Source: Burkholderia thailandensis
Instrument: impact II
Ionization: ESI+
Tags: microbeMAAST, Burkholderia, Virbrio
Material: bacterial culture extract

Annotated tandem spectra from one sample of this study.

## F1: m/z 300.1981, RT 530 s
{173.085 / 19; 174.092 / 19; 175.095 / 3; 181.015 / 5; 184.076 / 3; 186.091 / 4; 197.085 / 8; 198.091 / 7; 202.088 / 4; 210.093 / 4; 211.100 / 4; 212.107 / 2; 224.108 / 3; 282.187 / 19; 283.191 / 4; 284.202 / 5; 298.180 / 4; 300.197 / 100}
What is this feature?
Likely formula C19H25NO2 ([M+H]+, ion C19H26NO2+). (p = 0.95).
Annotated peaks: 173.085: C11H11NO+• | 174.092: C11H12NO+ | 184.076: C12H10NO+ | 186.091: C12H12NO+ | 197.085: C13H11NO+• | 202.088: C12H12NO2+ (C7H14 lost) | 211.100: C14H13NO+• | 282.187: C19H24NO+ (H2O lost) | 300.197: C19H26NO2+ (precursor)
Possible structures for C19H25NO2 [M+H]+ (probability): CCCCCCC=CCc1c(C)c(O)c2ccccc2[n+]1[O-] 15% | 2-[(E)-1-hydroxynon-2-enyl]-3-methyl-1H-quinolin-4-one, CCCCCCC=CC(O)c1[nH]c2ccccc2c(=O)c1C 6% | CCCCCCC1OC1Cc1[nH]c2ccccc2c(=O)c1C (in silico) 3% | CCCCCCCC(=O)Cc1[nH]c2ccccc2c(=O)c1C (in silico) 3% | none of these 73%

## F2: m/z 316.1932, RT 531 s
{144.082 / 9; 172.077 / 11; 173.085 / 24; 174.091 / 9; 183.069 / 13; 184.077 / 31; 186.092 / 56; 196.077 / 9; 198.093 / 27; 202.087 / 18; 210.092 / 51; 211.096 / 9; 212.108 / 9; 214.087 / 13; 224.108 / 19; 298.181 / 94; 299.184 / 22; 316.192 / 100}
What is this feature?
Ion C19H26NO3+; neutral C19H25NO3, RDBE 8; structure open.
Annotated peaks: 144.082: C10H10N+ | 172.077: C11H10NO+ | 173.085: C11H11NO+• | 183.069: C12H9NO+• | 184.077: C12H10NO+ | 186.092: C12H12NO+ | 198.093: C13H12NO+ | 202.087: C12H12NO2+ | 212.108: C14H14NO+ | 214.087: C13H12NO2+ | 298.181: C19H24NO2+ (H2O lost) | 316.192: C19H26NO3+ (precursor)

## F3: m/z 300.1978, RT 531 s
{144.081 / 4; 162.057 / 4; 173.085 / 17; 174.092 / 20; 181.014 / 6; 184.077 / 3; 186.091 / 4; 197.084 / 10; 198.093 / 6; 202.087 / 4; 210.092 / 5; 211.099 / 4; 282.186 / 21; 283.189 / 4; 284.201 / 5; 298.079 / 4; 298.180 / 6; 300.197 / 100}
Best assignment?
Likely formula C19H25NO2 ([M+H]+, ion C19H26NO2+). (p = 0.94).
Annotated peaks: 144.081: C10H10N+ | 173.085: C11H11NO+• | 174.092: C11H12NO+ | 184.077: C12H10NO+ | 197.084: C13H11NO+• | 198.093: C13H12NO+ | 202.087: C12H12NO2+ (C7H14 lost) | 211.099: C14H13NO+• | 282.186: C19H24NO+ (H2O lost) | 300.197: C19H26NO2+ (precursor)
Possible structures for C19H25NO2 [M+H]+ (probability): CCCCCCC=CCc1c(C)c(O)c2ccccc2[n+]1[O-] 15% | 2-[(E)-1-hydroxynon-2-enyl]-3-methyl-1H-quinolin-4-one, CCCCCCC=CC(O)c1[nH]c2ccccc2c(=O)c1C 6% | CCCCCCC1OC1Cc1[nH]c2ccccc2c(=O)c1C (in silico) 3% | CCCCCCCC(=O)Cc1[nH]c2ccccc2c(=O)c1C (in silico) 3% | none of these 73%

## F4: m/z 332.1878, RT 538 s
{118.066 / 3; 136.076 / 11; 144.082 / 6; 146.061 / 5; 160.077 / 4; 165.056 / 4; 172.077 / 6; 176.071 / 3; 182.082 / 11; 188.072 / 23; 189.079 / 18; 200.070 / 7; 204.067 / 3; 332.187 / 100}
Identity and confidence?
Ion formula C19H26NO4+; adduct and structure open. (p = 0.99).
Annotated peaks: 118.066: C8H8N+ | 136.076: C8H10NO+ | 144.082: C10H10N+ | 146.061: C9H8NO+ | 160.077: C10H10NO+ | 165.056: C9H9O3+ | 172.077: C11H10NO+ | 176.071: C10H10NO2+ | 182.082: C9H12NO3+ | 188.072: C11H10NO2+ | 189.079: C11H11NO2+• | 204.067: C11H10NO3+ | 332.187: C19H26NO4+ (precursor)

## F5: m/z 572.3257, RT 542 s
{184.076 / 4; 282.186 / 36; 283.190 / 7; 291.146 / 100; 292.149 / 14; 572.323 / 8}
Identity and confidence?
Not annotated.

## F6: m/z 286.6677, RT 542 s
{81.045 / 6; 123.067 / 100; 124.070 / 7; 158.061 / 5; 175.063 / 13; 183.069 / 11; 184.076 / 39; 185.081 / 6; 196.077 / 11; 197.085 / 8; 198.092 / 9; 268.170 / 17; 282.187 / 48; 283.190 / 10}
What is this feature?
Not annotated.

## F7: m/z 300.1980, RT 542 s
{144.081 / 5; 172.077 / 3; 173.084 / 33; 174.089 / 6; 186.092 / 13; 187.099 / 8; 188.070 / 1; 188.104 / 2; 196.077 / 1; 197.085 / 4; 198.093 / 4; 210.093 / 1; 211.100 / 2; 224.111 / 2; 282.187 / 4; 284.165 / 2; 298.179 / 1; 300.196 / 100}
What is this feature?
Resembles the [M+H]+ spectrum of HMHQ (CCCCCCCc1nc2ccccc2c(O)c1C, m/z 258.1852); the precursor differs by +C2H2O. Formula C19H25NO2, [M+H]+. The scaffold is a hypothesis.
Annotated peaks: 144.081: C10H10N+ | 172.077: C11H10NO+ | 173.084: C11H11NO+• | 186.092: C12H12NO+ | 300.196: C19H26NO2+ (precursor)

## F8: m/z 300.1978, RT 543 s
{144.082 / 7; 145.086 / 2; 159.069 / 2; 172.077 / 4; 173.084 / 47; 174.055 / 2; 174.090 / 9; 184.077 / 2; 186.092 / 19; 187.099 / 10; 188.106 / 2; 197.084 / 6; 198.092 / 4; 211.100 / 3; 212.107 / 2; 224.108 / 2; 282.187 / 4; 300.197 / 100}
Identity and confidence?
Likely formula C19H25NO2 ([M+H]+, ion C19H26NO2+). Likely class: Quinolines and derivatives. (p = 0.99).
Annotated peaks: 144.082: C10H10N+ | 172.077: C11H10NO+ | 173.084: C11H11NO+• | 174.055: C10H8NO2+ | 186.092: C12H12NO+ | 197.084: C13H11NO+• | 198.092: C13H12NO+ | 282.187: C19H24NO+ (H2O lost) | 300.197: C19H26NO2+ (precursor)
Possible structures for C19H25NO2 [M+H]+ (probability): 1-hydroxy-3-methyl-2-[(E)-non-2-enyl]quinolin-4-one, CCCCCCC=CCc1c(C)c(=O)c2ccccc2n1O 30% | 2-[(E)-1-hydroxynon-2-enyl]-3-methyl-1H-quinolin-4-one, CCCCCCC=CC(O)c1[nH]c2ccccc2c(=O)c1C 5% | CCCCCCC(=O)CCc1[nH]c2ccccc2c(=O)c1C (in silico) 3% | none of these 62%

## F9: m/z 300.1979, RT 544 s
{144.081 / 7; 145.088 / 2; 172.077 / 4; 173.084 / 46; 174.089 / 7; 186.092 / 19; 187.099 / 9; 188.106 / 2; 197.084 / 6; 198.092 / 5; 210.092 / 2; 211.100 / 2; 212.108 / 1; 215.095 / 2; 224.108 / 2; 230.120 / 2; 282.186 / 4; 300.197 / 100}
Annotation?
Likely formula C19H25NO2 ([M+H]+, ion C19H26NO2+). Likely class: Quinolines and derivatives. (p = 0.99).
Annotated peaks: 144.081: C10H10N+ | 172.077: C11H10NO+ | 173.084: C11H11NO+• | 186.092: C12H12NO+ | 187.099: C12H13NO+• | 197.084: C13H11NO+• | 198.092: C13H12NO+ | 230.120: C14H16NO2+ (C5H10 lost) | 282.186: C19H24NO+ (H2O lost) | 300.197: C19H26NO2+ (precursor)
Possible structures for C19H25NO2 [M+H]+ (probability): 1-hydroxy-3-methyl-2-[(E)-non-2-enyl]quinolin-4-one, CCCCCCC=CCc1c(C)c(=O)c2ccccc2n1O 30% | 2-[(E)-1-hydroxynon-2-enyl]-3-methyl-1H-quinolin-4-one, CCCCCCC=CC(O)c1[nH]c2ccccc2c(=O)c1C 5% | CCCCCCC(=O)CCc1[nH]c2ccccc2c(=O)c1C (in silico) 3% | none of these 62%

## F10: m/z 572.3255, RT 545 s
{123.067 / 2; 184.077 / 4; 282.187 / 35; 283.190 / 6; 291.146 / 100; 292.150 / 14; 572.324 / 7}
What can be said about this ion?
No annotation.

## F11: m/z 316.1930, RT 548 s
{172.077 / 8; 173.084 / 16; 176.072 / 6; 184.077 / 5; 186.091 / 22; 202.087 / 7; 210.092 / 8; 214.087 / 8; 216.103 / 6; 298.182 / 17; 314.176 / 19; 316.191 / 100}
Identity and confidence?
Likely formula C19H25NO3 ([M+H]+, ion C19H26NO3+). (p = 0.96).
Annotated peaks: 172.077: C11H10NO+ | 173.084: C11H11NO+• | 176.072: C10H10NO2+ | 184.077: C12H10NO+ | 186.091: C12H12NO+ | 202.087: C12H12NO2+ | 214.087: C13H12NO2+ | 216.103: C13H14NO2+ | 298.182: C19H24NO2+ (H2O lost) | 316.191: C19H26NO3+ (precursor)

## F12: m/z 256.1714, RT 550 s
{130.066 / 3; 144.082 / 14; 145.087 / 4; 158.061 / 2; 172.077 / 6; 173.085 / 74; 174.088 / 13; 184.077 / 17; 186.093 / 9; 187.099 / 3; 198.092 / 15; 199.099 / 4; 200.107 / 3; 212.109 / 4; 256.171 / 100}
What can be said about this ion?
Ion formula C17H22NO+; adduct and structure open. (p = 1.00).
Annotated peaks: 130.066: C9H8N+ | 144.082: C10H10N+ | 172.077: C11H10NO+ (C6H12 lost) | 173.085: C11H11NO+• | 184.077: C12H10NO+ (C5H12 lost) | 186.093: C12H12NO+ (C5H10 lost) | 198.092: C13H12NO+ (C4H10 lost) | 200.107: C13H14NO+ (C4H8 lost) | 212.109: C14H14NO+ (C3H8 lost) | 256.171: C17H22NO+ (precursor)
